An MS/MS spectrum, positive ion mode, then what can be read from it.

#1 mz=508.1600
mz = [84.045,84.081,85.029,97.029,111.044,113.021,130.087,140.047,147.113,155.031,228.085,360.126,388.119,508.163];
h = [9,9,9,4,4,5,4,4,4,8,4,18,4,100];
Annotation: Composition C18H31NNaO14+; not identified further. This ion alone may not settle the call. Elutes at 0.3 min.
Assigned peaks: 84.045: C4H6NO+ | 84.081: C5H10N+ | 85.029: C4H5O2+ | 97.029: C5H5O2+ | 111.044: C6H7O2+ | 113.021: C3H6NaO3+ | 130.087: C6H12NO2+ | 155.031: C5H8NaO4+ | 360.126: C13H23NNaO9+ | 388.119: C14H23NNaO10+ | 508.163: C18H31NNaO14+ precursor

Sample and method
Organism: Mus musculus
Mass spectrometer: Q Exactive
Preparation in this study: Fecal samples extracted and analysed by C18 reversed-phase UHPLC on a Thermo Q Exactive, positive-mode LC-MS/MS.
Run details: medium: high-fat diet; time: day 4 of sleep disruption; strain: C57BL/6N; latitude and longitude as deposited: 42.06 N, 87.67 W; material: feces; treatment: sleep disruption; method: C18 RP UHPLC, Q Exactive, positive mode
Data set: ONR MouseStudy
Keywords: Sleep Disruption
